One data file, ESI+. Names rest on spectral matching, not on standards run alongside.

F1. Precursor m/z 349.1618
349.1597|100% precursor
331.1856|14%
331.1502|32% C19H23O5+ (H2O lost)
317.1337|21%
313.1403|13% C19H21O4+ (2 H2O lost)
303.1560|25% C18H23O4+ (CH2O2 lost)
299.1249|13% C18H19O4+ (CH6O2 lost)
289.1402|25% C17H21O4+ (C2H4O2 lost)
289.1030|11%
285.1456|21% C18H21O3+ (CH2O2 + H2O lost)
275.1245|11% C16H19O4+ (C3H6O2 lost)
271.1300|28% C17H19O3+ (C2H6O3 lost)
257.1508|14% C17H21O2+ (C2H4O4 lost)
257.1143|16% C16H17O3+ (C3H8O3 lost)
243.1355|20% C16H19O2+
243.0988|12% C15H15O3+
229.1199|20% C15H17O2+
225.1250|15% C16H17O+
215.1046|15% C14H15O2+
211.1095|14% C15H15O+
201.0888|11% C13H13O2+
183.1149|12% C14H15+
-> The ion is C19H25O6+. Eluted at 370 s.

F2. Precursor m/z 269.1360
269.1353|12% precursor
237.1097|41% C13H17O4+ (CH4O lost)
219.0993|4% C13H15O3+ (CH6O2 lost)
209.1151|19% C12H17O3+ (C2H4O2 lost)
205.0838|7% C12H13O3+ (C2H8O2 lost)
195.0995|100% C11H15O3+ (C3H6O2 lost)
191.1046|11% C12H15O2+ (C2H6O3 lost)
181.1204|3%
177.0892|14% C11H13O2+ (C3H8O3 lost)
167.1049|34% C10H15O2+
167.0686|3%
163.1101|6% C11H15O+
163.0737|4%
159.0788|3%
149.0946|19% C10H13O+
145.0998|3%
139.1104|7% C9H15O+
135.0791|8% C9H11O+
131.0843|4% C10H11+
123.0792|7% C8H11O+
121.1000|7% C9H13+
-> C14H21O5+; most likely C14H20O5 as [M+H]+. No structure assigned. Eluted at 381 s.

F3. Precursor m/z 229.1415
229.1408|8% precursor
215.1256|19% C11H19O4+ (CH2 lost)
211.1307|13% C12H19O3+ (H2O lost)
197.1152|5% C11H17O3+ (CH4O lost)
193.1203|4% C12H17O2+ (2 H2O lost)
183.1359|7% C11H19O2+ (CH2O2 lost)
183.1150|4%
179.1048|100% C11H15O2+ (CH6O2 lost)
169.1206|4% C10H17O2+ (C2H4O2 lost)
169.0991|4%
169.0844|5% C9H13O3+ (C3H8O lost)
161.0945|18% C11H13O+ (CH8O3 lost)
151.1102|82% C10H15O+ (C2H6O3 lost)
151.0738|4%
147.1154|7% C11H15+ (CH6O4 lost)
143.0839|5% C11H11+ (CH10O4 lost)
137.0948|12% C9H13O+ (C3H8O3 lost)
137.0583|19%
135.0791|4%
133.0999|69% C10H13+ (C2H8O4 lost)
123.1156|11% C9H15+
123.0792|4%
-> C12H21O4+; most likely C12H20O4 as [M+H]+. No structure assigned. Eluted at 393 s.

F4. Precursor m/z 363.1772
363.1750|100% precursor
345.1659|37% C20H25O5+ (H2O lost)
345.1294|15%
331.1495|19%
331.1130|17%
327.1555|17% C20H23O4+ (2 H2O lost)
317.1714|22% C19H25O4+ (CH2O2 lost)
313.1396|17% C19H21O4+ (CH6O2 lost)
303.1557|24% C18H23O4+ (C2H4O2 lost)
303.1190|18% C17H19O5+ (C3H8O lost)
299.1609|23% C19H23O3+ (CH2O2 + H2O lost)
285.1454|29% C18H21O3+ (C2H6O3 lost)
285.1090|19% C17H17O4+ (C3H10O2 lost)
271.1298|19% C17H19O3+ (C3H8O3 lost)
257.1510|21% C17H21O2+
257.1146|19% C16H17O3+
243.1354|19% C16H19O2+
243.0988|15% C15H15O3+
239.1403|14% C17H19O+
229.1198|16% C15H17O2+
225.1250|17% C16H17O+
215.1044|18% C14H15O2+
-> The ion is C20H27O6+. Eluted at 377 s.

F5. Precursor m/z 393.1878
393.1852|100% precursor
375.1766|45% C21H27O6+ (H2O lost)
361.1603|34% C20H25O6+ (CH4O lost)
361.1231|26%
357.1664|21% C21H25O5+ (2 H2O lost)
347.1814|24% C20H27O5+ (CH2O2 lost)
343.1503|34% C20H23O5+ (CH6O2 lost)
333.1657|25% C19H25O5+ (C2H4O2 lost)
333.1299|20% C18H21O6+ (C3H8O lost)
329.1712|21% C20H25O4+ (CH2O2 + H2O lost)
315.1556|42% C19H23O4+ (C2H6O3 lost)
315.1204|23% C18H19O5+ (C3H10O2 lost)
301.1405|24% C18H21O4+ (C3H8O3 lost)
301.1035|18%
297.1455|28% C19H21O3+ (C2H8O4 lost)
287.1248|20% C17H19O4+
283.1296|23% C18H19O3+
273.1093|19% C16H17O4+
269.1506|21% C18H21O2+
255.1351|24% C17H19O2+
255.0992|19%
241.1197|21% C16H17O2+
-> C21H29O7+; most likely C21H28O7 as [M+H]+. No structure assigned. Eluted at 396 s.

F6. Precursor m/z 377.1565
377.1547|100% precursor
359.1818|16%
359.1456|80% C20H23O6+ (H2O lost)
347.1453|18% C19H23O6+ (CH2O lost)
345.1280|12%
341.1352|19% C20H21O5+ (2 H2O lost)
333.1294|10% C18H21O6+ (C2H4O lost)
331.1508|38% C19H23O5+ (CH2O2 lost)
329.1349|19% C19H21O5+ (CH4O2 lost)
327.1201|10% C19H19O5+ (CH6O2 lost)
317.1349|16% C18H21O5+ (C2H4O2 lost)
313.1401|11% C19H21O4+ (CH2O2 + H2O lost)
299.1248|17% C18H19O4+ (C2H6O3 lost)
271.1301|14% C17H19O3+
267.0835|15% C13H15O6+
257.1144|13% C16H17O3+
253.1197|11% C17H17O2+
239.1039|10% C16H15O2+
205.0837|17% C12H13O3+
203.0681|25% C12H11O3+
155.0686|15% C8H11O3+
137.0583|12% C8H9O2+
-> The ion is C20H25O7+. Eluted at 373 s.

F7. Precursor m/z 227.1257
227.1253|17% precursor
209.1150|7% C12H17O3+ (H2O lost)
195.0993|8% C11H15O3+ (CH4O lost)
191.1046|21% C12H15O2+ (2 H2O lost)
181.1762|21%
181.1203|5% C11H17O2+ (CH2O2 lost)
177.0891|12% C11H13O2+ (CH6O2 lost)
173.0942|7% C12H13O+ (3 H2O lost)
169.0841|39% C9H13O3+ (C3H6O lost)
167.1049|9% C10H15O2+ (C2H4O2 lost)
167.0686|6% C9H11O3+ (C3H8O lost)
164.1498|10%
163.1100|18% C11H15O+ (CH2O2 + H2O lost)
153.0894|6% C9H13O2+ (C3H6O2 lost)
149.0945|53% C10H13O+ (C2H6O3 lost)
145.0997|13% C11H13+ (CH6O4 lost)
139.1103|7% C9H15O+ (C3H4O3 lost)
135.1154|8% C10H15+ (C2H4O4 lost)
135.0791|23% C9H11O+ (C3H8O3 lost)
131.0842|7% C10H11+ (C2H8O4 lost)
123.0792|100% C8H11O+
121.1000|43% C9H13+
-> C12H19O4+; most likely C12H18O4 as [M+H]+. No structure assigned. Eluted at 378 s.

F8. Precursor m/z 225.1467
225.1463|100% precursor
207.1360|10% C13H19O2+ (H2O lost)
197.1517|15% C12H21O2+ (CO lost)
193.1204|20% C12H17O2+ (CH4O lost)
189.1255|6% C13H17O+ (2 H2O lost)
183.1362|17% C11H19O2+ (C2H2O lost)
179.1414|4% C12H19O+ (CH2O2 lost)
175.1101|6% C12H15O+ (CH6O2 lost)
171.1152|7% C13H15+ (3 H2O lost)
165.1258|29% C11H17O+ (C2H4O2 lost)
165.0895|8% C10H13O2+ (C3H8O lost)
161.1310|5% C12H17+ (CH2O2 + H2O lost)
151.1103|5% C10H15O+ (C3H6O2 lost)
151.0739|9% C9H11O2+ (C4H10O lost)
149.0947|21% C10H13O+ (C3H8O2 lost)
147.1155|25% C11H15+ (C2H6O3 lost)
137.0949|4% C9H13O+ (C4H8O2 lost)
133.0999|6% C10H13+ (C3H8O3 lost)
131.0843|7% C10H11+ (C3H10O3 lost)
125.0586|9% C7H9O2+
123.0794|9% C8H11O+
121.1001|7% C9H13+
-> The ion is C13H21O3+. Eluted at 416 s.

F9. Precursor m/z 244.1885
226.1777|100% C13H24NO2+ (H2O lost)
208.1674|5% C13H22NO+ (2 H2O lost)
198.1832|8% C12H24NO+ (CH2O2 lost)
181.1568|8% C12H21O+ (CH5NO2 lost)
180.1728|34% C12H22N+ (CH2O2 + H2O lost)
173.1307|5% C13H17+ (H9NO3 lost)
163.1465|20% C12H19+ (CH7NO3 lost)
-> C13H26NO3+; most likely C13H25NO3 as [M+H]+. No structure assigned. Class: Fatty Acyls. Eluted at 378 s.
Ranked candidates for C13H25NO3 [M+H]+: 21% 13-amino-13-oxotridecanoic acid, NC(=O)CCCCCCCCCCCC(=O)O (in silico); 79% other

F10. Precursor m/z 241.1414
241.1412|14% precursor
227.1256|20% C12H19O4+ (CH2 lost)
209.1151|27% C12H17O3+ (CH4O lost)
200.1989|16%
191.1048|38% C12H15O2+ (CH6O2 lost)
183.0997|14% C10H15O3+ (C3H6O lost)
181.1205|56% C11H17O2+ (C2H4O2 lost)
181.0841|23% C10H13O3+ (C3H8O lost)
169.0843|27% C9H13O3+ (C4H8O lost)
167.1050|46% C10H15O2+ (C3H6O2 lost)
163.1101|66% C11H15O+ (C2H6O3 lost)
153.1258|42% C10H17O+ (C3H4O3 lost)
151.0739|14% C9H11O2+ (C4H10O2 lost)
149.0946|23% C10H13O+ (C3H8O3 lost)
145.0997|25% C11H13+ (C2H8O4 lost)
141.0896|100% C8H13O2+
137.0584|22% C8H9O2+
135.1155|29% C10H15+
135.0791|16% C9H11O+
123.0793|25% C8H11O+
121.1000|39% C9H13+
121.0637|19% C8H9O+
-> C13H21O4+; most likely C13H20O4 as [M+H]+. No structure assigned. Eluted at 393 s.

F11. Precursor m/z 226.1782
226.1777|100% precursor
208.1674|12% C13H22NO+ (H2O lost)
198.1831|15% C12H24NO+ (CO lost)
190.1570|5% C13H20N+ (2 H2O lost)
181.1568|16% C12H21O+ (CH3NO lost)
180.1728|86% C12H22N+ (CH2O2 lost)
173.1307|11% C13H17+ (2 H2O + NH3 lost)
163.1464|39% C12H19+ (CH5NO2 lost)
156.1730|3%
138.1263|8% C9H16N+ (C4H8O2 lost)
135.1155|5% C10H15+ (C3H9NO2 lost)
131.0843|6% C10H11+ (C3H13NO2 lost)
128.1057|3%
125.0948|4% C8H13O+
124.1108|9% C8H14N+
121.1000|13% C9H13+
-> The ion is C13H24NO2+. Eluted at 379 s.

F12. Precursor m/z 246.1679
229.1412|7% C12H21O4+ (NH3 lost)
215.1256|100% C11H19O4+ (CH5N lost)
211.1307|5% C12H19O3+ (H2O + NH3 lost)
197.1152|11% C11H17O3+ (CH7NO lost)
179.1049|17% C11H15O2+ (CH9NO2 lost)
161.0945|14% C11H13O+ (CH11NO3 lost)
151.1103|27% C10H15O+ (C2H9NO3 lost)
143.0842|3%
133.0999|41% C10H13+
-> The ion is C12H24NO4+. Eluted at 415 s.

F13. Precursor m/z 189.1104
189.1099|10% precursor
175.0946|16% C8H15O4+ (CH2 lost)
161.0944|4%
157.0842|10% C8H13O3+ (CH4O lost)
147.0789|3%
143.0688|100% C7H11O3+ (C2H6O lost)
129.0897|20% C7H13O2+ (C2H4O2 lost)
125.0948|17% C8H13O+ (CH2O2 + H2O lost)
125.0585|11% C7H9O2+ (C2H8O2 lost)
-> C9H17O4+; most likely C9H16O4 as [M+H]+. No structure assigned. Eluted at 369 s.

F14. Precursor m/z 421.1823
421.1799|100% precursor
403.2075|11%
403.1715|23% C22H27O7+ (H2O lost)
389.1560|15% C21H25O7+ (CH4O lost)
389.1203|10%
385.1613|10% C22H25O6+ (2 H2O lost)
375.1764|12% C21H27O6+ (CH2O2 lost)
371.1450|15% C21H23O6+ (CH6O2 lost)
361.1604|14% C20H25O6+ (C2H4O2 lost)
361.1236|7% C19H21O7+ (C3H8O lost)
357.1662|13% C21H25O5+ (CH2O2 + H2O lost)
343.1505|20% C20H23O5+ (C2H6O3 lost)
329.1349|12% C19H21O5+ (C3H8O3 lost)
325.1402|13% C20H21O4+ (C2H8O4 lost)
315.1561|11% C19H23O4+
311.1247|10% C19H19O4+
301.1401|9% C18H21O4+
297.1453|12% C19H21O3+
283.1300|13% C18H19O3+
269.1145|9% C17H17O3+
255.1353|9% C17H19O2+
241.1199|7% C16H17O2+
-> The ion is C22H29O8+. Eluted at 367 s.

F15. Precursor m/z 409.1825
409.1797|100% precursor
391.1712|45% C21H27O7+ (H2O lost)
377.1560|34% C20H25O7+ (CH4O lost)
373.1605|21% C21H25O6+ (2 H2O lost)
363.1763|19% C20H27O6+ (CH2O2 lost)
359.1451|37% C20H23O6+ (CH6O2 lost)
349.1605|20% C19H25O6+ (C2H4O2 lost)
349.1239|18% C18H21O7+ (C3H8O lost)
345.1660|23% C20H25O5+ (CH2O2 + H2O lost)
341.1347|18% C20H21O5+ (CH8O3 lost)
331.1505|43% C19H23O5+ (C2H6O3 lost)
331.1149|18% C18H19O6+ (C3H10O2 lost)
317.1347|24% C18H21O5+ (C3H8O3 lost)
313.1403|33% C19H21O4+ (C2H8O4 lost)
303.1556|17% C18H23O4+
303.1197|17% C17H19O5+
299.1248|26% C18H19O4+
289.1403|17% C17H21O4+
285.1456|24% C18H21O3+
271.1303|27% C17H19O3+
271.0938|18%
257.1148|18% C16H17O3+
-> C21H29O8+; most likely C21H28O8 as [M+H]+. No structure assigned. Eluted at 371 s.

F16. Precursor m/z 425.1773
425.1748|100% precursor
407.1664|30% C21H27O8+ (H2O lost)
393.1497|38% C20H25O8+ (CH4O lost)
389.1923|19%
375.1776|18%
375.1399|36% C20H23O7+ (CH6O2 lost)
365.1556|24% C19H25O7+ (C2H4O2 lost)
361.1603|20% C20H25O6+ (CH2O2 + H2O lost)
347.1453|41% C19H23O6+ (C2H6O3 lost)
343.1145|18% C19H19O6+ (C2H10O3 lost)
333.1293|28% C18H21O6+ (C3H8O3 lost)
329.1711|20% C20H25O4+ (CH4O5 lost)
329.1354|25% C19H21O5+ (C2H8O4 lost)
319.1500|20% C18H23O5+
315.1558|18% C19H23O4+
315.1198|30% C18H19O5+
305.1351|18% C17H21O5+
301.1403|20% C18H21O4+
301.1042|20%
287.1249|29% C17H19O4+
273.1098|21% C16H17O4+
269.1146|22%
-> C21H29O9+; most likely C21H28O9 as [M+H]+. No structure assigned. Eluted at 381 s.

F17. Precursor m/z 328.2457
328.2449|100% precursor
311.2188|12%
310.2350|4% C18H32NO3+ (H2O lost)
233.1145|2%
176.1264|39% C8H18NO3+
158.1160|70% C8H16NO2+
153.1256|2%
141.0897|12%
140.1057|29% C8H14NO+
135.1156|3% C10H15+
123.0793|10% C8H11O+
-> [M+H]+ of C18H33NO4; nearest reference CC(C)CC1NC(=O)CCCCCCCC(C)OC(=O)CC1O, or a close isomer. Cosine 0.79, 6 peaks. Eluted at 410 s.

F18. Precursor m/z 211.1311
211.1307|32% precursor
193.1202|8% C12H17O2+ (H2O lost)
183.1360|14% C11H19O2+ (CO lost)
179.1048|100% C11H15O2+ (CH4O lost)
179.0690|6%
175.1101|3%
165.1257|9% C11H17O+ (CH2O2 lost)
165.0894|3%
161.0945|27% C11H13O+ (CH6O2 lost)
151.1102|97% C10H15O+ (C2H4O2 lost)
151.0739|18% C9H11O2+ (C3H8O lost)
147.1154|10% C11H15+ (CH2O2 + H2O lost)
143.0841|6% C11H11+ (CH8O3 lost)
137.0948|20% C9H13O+ (C3H6O2 lost)
137.0582|5% C8H9O2+ (C4H10O lost)
135.0792|7% C9H11O+ (C3H8O2 lost)
133.0999|91% C10H13+ (C2H6O3 lost)
133.0635|5% C9H9O+ (C3H10O2 lost)
123.1157|9% C9H15+ (C3H4O3 lost)
123.0793|12% C8H11O+ (C4H8O2 lost)
123.0428|3%
-> The ion is C12H19O3+. Eluted at 391 s.

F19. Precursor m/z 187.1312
187.1306|5% precursor
173.1154|100% C9H17O3+ (CH2 lost)
172.0863|11%
159.1151|13%
159.0788|10%
155.1050|62% C9H15O2+ (CH4O lost)
146.0585|8%
145.0995|10%
145.0635|4%
144.0920|4%
143.0840|3%
137.0947|61% C9H13O+ (CH6O2 lost)
137.0584|4%
131.0842|12%
129.0685|4%
127.1104|24% C8H15O+ (C2H4O2 lost)
127.0741|4% C7H11O2+ (C3H8O lost)
123.0792|4%
-> C10H19O3+; most likely C10H18O3 as [M+H]+. No structure assigned. Eluted at 382 s.

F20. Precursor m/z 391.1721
391.1699|100% precursor
373.1976|13%
373.1613|22% C21H25O6+ (H2O lost)
359.1449|19% C20H23O6+ (CH4O lost)
345.1664|12% C20H25O5+ (CH2O2 lost)
341.1353|10% C20H21O5+ (CH6O2 lost)
331.1505|15% C19H23O5+ (C2H4O2 lost)
331.1145|9% C18H19O6+ (C3H8O lost)
327.1557|9% C20H23O4+ (CH2O2 + H2O lost)
313.1404|21% C19H21O4+ (C2H6O3 lost)
299.1249|10% C18H19O4+ (C3H8O3 lost)
295.1304|8% C19H19O3+ (C2H8O4 lost)
285.1458|13% C18H21O3+
271.1301|11% C17H19O3+
271.0939|9% C16H15O4+
267.1353|10% C18H19O2+
253.1198|9% C17H17O2+
239.1039|8% C16H15O2+
229.1199|8% C15H17O2+
225.1251|8% C16H17O+
167.0323|9% C8H7O4+
149.0219|77% C8H5O3+
-> The ion is C21H27O7+. Eluted at 401 s.

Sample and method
Listed for the study as a whole: Synechococcus, environmental samples
Acquired on: Orbitrap Fusion
Preparation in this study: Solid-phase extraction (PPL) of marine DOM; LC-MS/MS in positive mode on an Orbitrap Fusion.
Material: algal extract diluted in marine DOM
Method: positive mode MS2, Orbitrap Fusion
Data set: DOM Interlab-LCMS 2021 - lab20
MassIVE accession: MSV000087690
